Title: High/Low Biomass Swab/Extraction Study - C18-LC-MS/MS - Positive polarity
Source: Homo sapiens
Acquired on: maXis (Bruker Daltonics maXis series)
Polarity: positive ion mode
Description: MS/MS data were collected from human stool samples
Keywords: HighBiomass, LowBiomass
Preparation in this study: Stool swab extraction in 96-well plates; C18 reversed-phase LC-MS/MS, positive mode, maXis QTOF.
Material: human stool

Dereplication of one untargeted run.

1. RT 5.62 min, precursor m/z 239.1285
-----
(84.9462;5);
(91.8730;10);
(99.0811;6) C6H11O+;
(101.0640;8);
(105.0344;49) C7H5O+;
(106.0366;6);
(109.0675;9);
(117.0886;23);
(133.0901;9);
(160.9878;10);
(163.0758;100) C10H11O2+ (C3H8O2 lost);
(164.0789;15);
(165.0800;6);
(179.0015;15);
(195.0602;9);
(197.0506;7);
(199.1073;6);
(203.1846;6);
(207.0571;6);
(216.0237;7);
(221.1444;6);
(223.1383;8)
-----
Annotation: Ion C13H19O4+, likely [M+H]+ of C13H18O4; structure open. Likely class: Benzene and substituted derivatives. Estimated probability 0.95.
Structure candidates for C13H18O4 [M+H]+, most likely first: 38% 1-(2-hydroxypropoxy)propan-2-yl benzoate, CC(O)COCC(C)OC(=O)c1ccccc1; 9% 1-(1-hydroxypropan-2-yloxy)propan-2-yl benzoate, CC(CO)OCC(C)OC(=O)c1ccccc1; 53% other

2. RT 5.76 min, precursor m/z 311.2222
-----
(95.0868;9) C7H11+;
(100.0823;11);
(109.0663;18) C7H9O+;
(109.1020;15) C8H13+;
(123.1161;11) C9H15+;
(127.1078;11);
(133.0660;9) C9H9O+;
(139.1128;13) C9H15O+;
(149.0609;13) C9H9O2+;
(153.0561;11) C8H9O3+;
(165.1270;10) C11H17O+;
(169.1253;8);
(171.1068;9);
(193.1408;9);
(197.1122;8);
(212.1606;9);
(263.2010;11) C17H27O2+ (CH4O2 lost);
(275.2008;10) C18H27O2+ (2 H2O lost);
(282.2814;9);
(293.2115;100) C18H29O3+ (H2O lost);
(294.2123;13);
(295.2252;16)
-----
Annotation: Composition C18H31O4+; not identified further. Estimated probability 0.96.

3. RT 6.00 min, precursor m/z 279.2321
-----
(81.0712;16) C6H9+;
(87.0796;7) C5H11O+;
(95.0842;45) C7H11+;
(96.0892;9);
(107.0859;10) C8H11+;
(109.1037;20);
(119.0817;7);
(121.1009;18) C9H13+;
(123.1173;22) C9H15+;
(137.1306;12);
(149.1327;14) C11H17+;
(151.0800;8);
(151.1472;11) C11H19+;
(159.1127;9);
(173.1333;10);
(181.1210;12) C11H17O2+ (C7H14 lost);
(191.1449;7) C13H19O+ (C5H12O lost);
(209.1544;14) C13H21O2+ (C5H10 lost);
(219.2354;8);
(243.2153;16);
(261.2258;10);
(279.2323;100) C18H31O2+ precursor
-----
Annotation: Composition C18H31O2+; not identified further. Estimated probability 1.00.

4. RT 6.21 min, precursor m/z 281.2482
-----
(83.0851;30) C6H11+;
(95.0863;21) C7H11+;
(97.1021;59) C7H13+;
(105.0699;21) C8H9+;
(109.1023;27) C8H13+;
(111.1179;34) C8H15+;
(121.1011;20) C9H13+;
(125.1302;25);
(133.1025;27) C10H13+;
(135.1172;21) C10H15+;
(143.1076;24) C8H15O2+;
(147.1161;25) C11H15+;
(151.1116;48) C10H15O+;
(161.1311;27);
(165.1260;29) C11H17O+;
(175.1478;21);
(179.1788;21) C13H23+;
(245.2240;41);
(263.2368;100) C18H31O+ (H2O lost);
(264.2414;44);
(265.2102;22);
(281.2505;25) C18H33O2+ precursor
-----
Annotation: Composition C18H33O2+; not identified further. Likely class: Fatty Acyls. Estimated probability 1.00.

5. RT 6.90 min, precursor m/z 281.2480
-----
(83.0839;30);
(97.1012;64) C7H13+;
(109.1017;40) C8H13+;
(111.0826;29);
(111.1184;63) C8H15+;
(123.0807;30) C8H11O+;
(123.1153;40);
(125.1326;29) C9H17+;
(139.1473;31) C10H19+;
(147.1170;29) C11H15+;
(151.1117;56) C10H15O+;
(153.1276;31) C10H17O+;
(167.1423;30) C11H19O+;
(189.1622;44);
(193.1604;51) C13H21O+ (C5H12O lost);
(207.1746;44) C14H23O+ (C4H10O lost);
(213.1282;30);
(235.2422;30) C17H31+ (CH2O2 lost);
(245.2258;40) C18H29+ (2 H2O lost);
(263.2386;100) C18H31O+ (H2O lost);
(264.2397;31);
(281.2479;60) C18H33O2+ precursor
-----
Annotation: Composition C18H33O2+; not identified further. Estimated probability 1.00.

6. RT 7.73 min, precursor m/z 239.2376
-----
(81.0698;41) C6H9+;
(83.0860;44) C6H11+;
(85.0670;15);
(85.1017;55) C6H13+;
(86.1069;11);
(95.0860;100) C7H11+;
(96.0904;18);
(97.1012;21) C7H13+;
(99.1173;33) C7H15+;
(105.0330;18);
(106.0355;7);
(109.1018;52) C8H13+;
(111.1177;9) C8H15+;
(113.1330;13) C8H17+;
(123.1180;17) C9H15+;
(125.1309;10);
(137.1354;10);
(141.1652;17) C10H21+ (C6H10O lost);
(163.0754;31);
(165.1644;6) C12H21+ (C4H10O lost);
(172.0999;7);
(239.2359;27) C16H31O+ precursor
-----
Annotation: Composition C16H31O+; not identified further. Likely class: Fatty Acyls. Estimated probability 1.00.

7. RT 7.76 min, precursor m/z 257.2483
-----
(83.0850;2) C6H11+;
(85.1015;5) C6H13+;
(87.0470;2);
(89.0600;8);
(97.0656;2) C6H9O+;
(97.1015;2) C7H13+;
(99.1167;2) C7H15+;
(101.0603;2) C5H9O2+;
(103.0761;5) C5H11O2+;
(109.1008;2) C8H13+;
(111.1183;3) C8H15+;
(115.0769;2) C6H11O2+;
(117.0927;3);
(125.0953;2) C8H13O+;
(131.1076;3) C7H15O2+;
(145.1229;2) C8H17O2+;
(163.1453;1);
(173.1507;1);
(187.1702;2) C11H23O2+ (C5H10 lost);
(191.1646;2);
(201.1855;2) C12H25O2+ (C4H8 lost);
(257.2487;100) C16H33O2+ precursor
-----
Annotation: Composition C16H33O2+; not identified further. Likely class: Fatty Acyls. Estimated probability 1.00.

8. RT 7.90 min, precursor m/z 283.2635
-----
(97.0657;21) C6H9O+;
(97.1027;32) C7H13+;
(99.1186;19);
(121.1018;24) C9H13+;
(125.0976;30) C8H13O+;
(129.0921;24) C7H13O2+;
(135.1159;30) C10H15+;
(139.1119;32) C9H15O+;
(143.1078;20) C8H15O2+;
(149.1313;24) C11H17+;
(153.1276;52) C10H17O+;
(157.1244;28);
(163.1483;28);
(181.1574;27) C12H21O+;
(185.1530;37) C11H21O2+ (C7H14 lost);
(195.1746;22) C13H23O+ (C5H12O lost);
(199.1687;35) C12H23O2+ (C6H12 lost);
(247.2427;90) C18H31+ (2 H2O lost);
(248.2448;30);
(265.2543;100) C18H33O+ (H2O lost);
(266.2560;26);
(283.2629;69) C18H35O2+ precursor
-----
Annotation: Composition C18H35O2+; not identified further. Likely class: Fatty Acyls. Estimated probability 1.00.

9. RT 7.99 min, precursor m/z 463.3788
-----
(95.0845;7) C7H11+;
(97.0985;6);
(110.1046;6);
(121.0995;7);
(123.1166;9) C9H15+;
(149.1307;9);
(159.1149;10);
(161.1375;7);
(163.1487;8) C12H19+;
(191.1049;6);
(203.1807;6) C15H23+;
(209.1303;7);
(291.1992;6);
(343.3378;22) C25H43+;
(344.3373;7);
(385.3441;9) C27H45O+ (C2H6O3 lost);
(427.3557;53) C29H47O2+ (2 H2O lost);
(428.3613;6);
(445.3679;100) C29H49O3+ (H2O lost);
(446.3729;31);
(447.3672;8);
(461.3487;7)
-----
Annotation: Composition C29H51O4+; not identified further. Estimated probability 1.00.

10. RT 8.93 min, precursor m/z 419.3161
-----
(85.1024;41) C6H13+;
(95.0812;13);
(127.1476;81) C9H19+;
(128.1515;23);
(135.0857;16);
(149.0235;100) C8H5O3+;
(167.0339;34) C8H7O4+;
(172.0946;13);
(173.1201;16);
(185.1352;10);
(207.1774;11);
(217.1581;18) C15H21O+;
(242.2101;11);
(270.8093;11);
(275.1699;18);
(293.1752;11) C17H25O4+;
(347.2676;11);
(385.3563;11);
(388.7397;11);
(395.2464;11);
(416.3756;14);
(417.3435;13)
-----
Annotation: Composition C26H43O4+; not identified further. Likely class: Benzene and substituted derivatives. Estimated probability 0.98.
Structure candidates for C26H42O4 [M+H]+, most likely first: 10% Diisononyl phthalate, CC(C)CCCCCCOC(=O)c1ccccc1C(=O)OCCCCCCC(C)C; 5% Octyl decyl phthalate, CCCCCCCCCCOC(=O)c1ccccc1C(=O)OCCCCCCCC; 4% bis(4,5-dimethylheptyl) benzene-1,2-dicarboxylate, CCC(C)C(C)CCCOC(=O)c1ccccc1C(=O)OCCCC(C)C(C)CC; 3% Bis(3,5,5-trimethylhexyl) phthalate, CC(CCOC(=O)c1ccccc1C(=O)OCCC(C)CC(C)(C)C)CC(C)(C)C; 78% other

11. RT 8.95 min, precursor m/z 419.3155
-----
(85.1011;34) C6H13+;
(86.1046;9);
(101.0660;12);
(121.0270;11) C7H5O2+;
(127.1484;26) C9H19+;
(149.0233;100) C8H5O3+;
(150.0258;10);
(160.1162;9);
(167.0382;18);
(172.0986;15);
(184.2218;9);
(187.1967;9);
(190.1061;10);
(199.1512;9);
(208.1714;12);
(275.1721;12);
(276.1816;11);
(293.1730;8) C17H25O4+;
(321.1395;10);
(403.3849;9);
(417.3300;12);
(419.3152;14) C26H43O4+ precursor
-----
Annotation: Composition C26H43O4+; not identified further. Likely class: Benzene and substituted derivatives. Estimated probability 0.91.
